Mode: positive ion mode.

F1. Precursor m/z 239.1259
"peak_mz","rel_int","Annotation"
"96.056","3",""
"105.019","10","C3H5O4+"
"105.032","18","C7H5O+"
"113.061","6","C6H9O2+"
"114.091","4",""
"117.073","3",""
"117.096","8",""
"163.076","100","C10H11O2+"
"164.067","9",""
"194.167","3",""
"205.162","3",""
"223.026","3",""
"223.101","3",""
"237.178","3",""
"239.128","12","C13H19O4+ precursor"
Interpretation: Likely formula C13H18O4 ([M+H]+, ion C13H19O4+). Class: Benzene and substituted derivatives. (p = 0.95). Retention 5.1 min.
Possible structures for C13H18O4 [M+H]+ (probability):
  1-(2-hydroxypropoxy)propan-2-yl benzoate, CC(O)COCC(C)OC(=O)c1ccccc1 0.30
  3-(3-hydroxypropoxy)propyl benzoate, O=C(OCCCOCCCO)c1ccccc1 0.12
  2-(2-hydroxypropoxy)propyl benzoate, CC(O)COC(C)COC(=O)c1ccccc1 0.06
  1-(1-hydroxypropan-2-yloxy)propan-2-yl benzoate, CC(CO)OCC(C)OC(=O)c1ccccc1 0.06
  2-(1-hydroxypropan-2-yloxy)propyl benzoate, CC(CO)OC(C)COC(=O)c1ccccc1 0.03
  none of these 0.43

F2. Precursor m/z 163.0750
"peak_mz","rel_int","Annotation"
"105.033","34","C7H5O+"
"106.040","3",""
"154.172","1",""
"163.075","100","C10H11O2+ precursor"
Interpretation: The ion is C10H11O2+. Possibly formed in the source. (p = 1.00). Retention 4.0 min.

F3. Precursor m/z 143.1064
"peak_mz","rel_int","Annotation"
"81.073","4",""
"82.071","3",""
"83.086","13","C6H11+"
"95.083","3",""
"96.090","4",""
"97.102","38","C7H13+"
"98.107","4",""
"99.078","2",""
"101.056","7",""
"107.092","6",""
"108.081","2",""
"108.959","3",""
"125.096","100","C8H13O+"
"126.104","4",""
"143.106","69","C8H15O2+ precursor"
Interpretation: Likely formula C8H14O2 ([M+H]+, ion C8H15O2+). Class: Lactones. (p = 0.96). Retention 2.7 min.
Possible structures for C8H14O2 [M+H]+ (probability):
  CCCC1CCCC(=O)O1 0.29
  gamma-Octanolactone, CCCCC1CCC(=O)O1 0.12
  none of these 0.59

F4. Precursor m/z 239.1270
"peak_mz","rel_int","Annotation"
"105.034","23","C7H5O+"
"106.040","2",""
"163.074","100","C10H11O2+"
"164.078","12",""
"239.127","2","C13H19O4+ precursor"
Interpretation: Likely formula C13H18O4 ([M+H]+, ion C13H19O4+). Class: Benzene and substituted derivatives. (p = 1.00). Retention 3.9 min.
Possible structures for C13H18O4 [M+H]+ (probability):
  1-(2-hydroxypropoxy)propan-2-yl benzoate, CC(O)COCC(C)OC(=O)c1ccccc1 0.30
  3-(3-hydroxypropoxy)propyl benzoate, O=C(OCCCOCCCO)c1ccccc1 0.12
  2-(2-hydroxypropoxy)propyl benzoate, CC(O)COC(C)COC(=O)c1ccccc1 0.06
  1-(1-hydroxypropan-2-yloxy)propan-2-yl benzoate, CC(CO)OCC(C)OC(=O)c1ccccc1 0.06
  2-(1-hydroxypropan-2-yloxy)propyl benzoate, CC(CO)OC(C)COC(=O)c1ccccc1 0.03
  none of these 0.43

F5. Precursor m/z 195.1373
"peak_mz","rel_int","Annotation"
"81.071","5","C6H9+"
"93.052","5",""
"93.072","5",""
"95.087","9","C7H11+"
"97.063","7","C6H9O+"
"105.072","3",""
"107.088","7",""
"108.085","4",""
"117.069","4","C9H9+"
"118.078","3",""
"121.102","3","C9H13+"
"131.086","3","C10H11+"
"133.095","10",""
"135.059","3",""
"135.112","3",""
"136.118","3",""
"149.133","27","C11H17+"
"150.133","3",""
"151.095","3",""
"159.118","11","C12H15+"
"177.119","9",""
"195.139","100","C12H19O2+ precursor"
Interpretation: The ion is C12H19O2+. (p = 0.97). Retention 4.2 min.
Possible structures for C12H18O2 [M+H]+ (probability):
  3-butyl-5,6,7,7a-tetrahydro-3H-2-benzofuran-1-one, CCCCC1OC(=O)C2CCCC=C12 0.13
  Cnidilide, CCCCC1OC(=O)C2C=CCCC12 0.06
  CCC1OC(=O)C2CC(C)=C(C)CC12 0.05
  none of these 0.76

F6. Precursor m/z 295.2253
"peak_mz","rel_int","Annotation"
"91.056","6","C7H7+"
"93.071","7","C7H9+"
"95.083","4",""
"97.066","5","C6H9O+"
"99.081","5","C6H11O+"
"105.073","5",""
"107.087","7","C8H11+"
"109.097","8",""
"125.097","7","C8H13O+"
"163.106","8",""
"173.114","7",""
"175.149","5","C13H19+"
"179.144","7","C12H19O+"
"189.110","27",""
"231.212","5","C17H27+"
"241.190","8",""
"249.222","6","C17H29O+"
"259.206","8","C18H27O+"
"277.216","100","C18H29O2+"
"278.218","24",""
"279.231","11",""
"295.227","55","C18H31O3+ precursor"
Interpretation: The ion is C18H31O3+. (p = 1.00). Retention 5.2 min.

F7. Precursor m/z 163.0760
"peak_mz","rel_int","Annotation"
"105.034","41","C7H5O+"
"107.072","3",""
"121.033","3",""
"163.076","100","C10H11O2+ precursor"
Interpretation: The ion is C10H11O2+. (p = 0.99). Retention 4.6 min.
Possible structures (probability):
  Allyl benzoate, C=CCOC(=O)c1ccccc1 as [M+H]+ 0.18
  Benzoylacetone, CC(=O)CC(=O)c1ccccc1 as [M+H]+ 0.16
  3-hydroxypropyl benzoate, O=C(OCCCO)c1ccccc1 as [M+H-H2O]+ 0.05
  none of these 0.61

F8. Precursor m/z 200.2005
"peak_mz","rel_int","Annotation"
"85.102","100","C6H13+"
"99.118","29","C7H15+"
"101.912","3",""
"141.167","16",""
"142.158","9","C9H20N+"
Interpretation: The ion is C12H26NO+. (p = 0.99). Retention 5.5 min.

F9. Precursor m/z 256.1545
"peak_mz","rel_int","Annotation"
"105.035","25","C7H5O+"
"117.067","2",""
"163.075","100","C10H11O2+"
"164.081","9",""
"197.019","2",""
"215.027","6",""
"239.125","26",""
"240.120","3",""
Interpretation: Likely formula C13H18O4 ([M+NH4]+, ion C13H22NO4+). Class: Benzene and substituted derivatives. (p = 0.96). Retention 4.0 min.
Possible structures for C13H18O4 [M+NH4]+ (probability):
  1-(2-hydroxypropoxy)propan-2-yl benzoate, CC(O)COCC(C)OC(=O)c1ccccc1 0.28
  1-(1-hydroxypropan-2-yloxy)propan-2-yl benzoate, CC(CO)OCC(C)OC(=O)c1ccccc1 0.09
  2-(2-hydroxypropoxy)propyl benzoate, CC(O)COC(C)COC(=O)c1ccccc1 0.07
  2-(1-hydroxypropan-2-yloxy)propyl benzoate, CC(CO)OC(C)COC(=O)c1ccccc1 0.03
  none of these 0.53

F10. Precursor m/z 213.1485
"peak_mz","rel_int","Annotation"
"97.060","7",""
"97.996","7",""
"105.036","13",""
"121.102","8","C9H13+"
"133.054","7",""
"133.094","8",""
"135.119","15",""
"149.062","13",""
"149.135","29",""
"150.066","13",""
"150.134","8",""
"152.968","7",""
"159.087","7",""
"159.117","15","C12H15+"
"172.187","7",""
"177.054","7",""
"177.128","30","C12H17O+"
"178.135","7",""
"193.124","7",""
"195.137","100","C12H19O2+"
"196.145","23",""
"213.151","40","C12H21O3+ precursor"
Interpretation: The ion is C12H21O3+. (p = 0.98). Retention 4.2 min.

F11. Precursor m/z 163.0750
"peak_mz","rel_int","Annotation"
"91.056","1",""
"105.034","37","C7H5O+"
"106.038","2",""
"135.047","1",""
"163.075","100","C10H11O2+ precursor"
Interpretation: The ion is C10H11O2+. Possibly formed in the source. (p = 1.00). Retention 4.0 min.

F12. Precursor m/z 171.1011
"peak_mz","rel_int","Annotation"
"83.085","6","C6H11+"
"91.056","4",""
"93.072","3",""
"97.101","50","C7H13+"
"98.105","3",""
"107.086","14","C8H11+"
"125.051","3",""
"125.096","100","C8H13O+"
"126.096","4",""
"135.078","3",""
"143.106","7","C8H15O2+"
"153.090","4",""
"171.103","8","C9H15O3+ precursor"
Interpretation: The ion is C9H15O3+. (p = 0.98). Retention 3.1 min.

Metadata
Organism: Homo sapiens
MS platform: maXis
Treatment: decomposition of donor body outdoors
Method: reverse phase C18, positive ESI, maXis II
Extract: 80% methanol
Clinical group: deceased
Material: skin swab
Title: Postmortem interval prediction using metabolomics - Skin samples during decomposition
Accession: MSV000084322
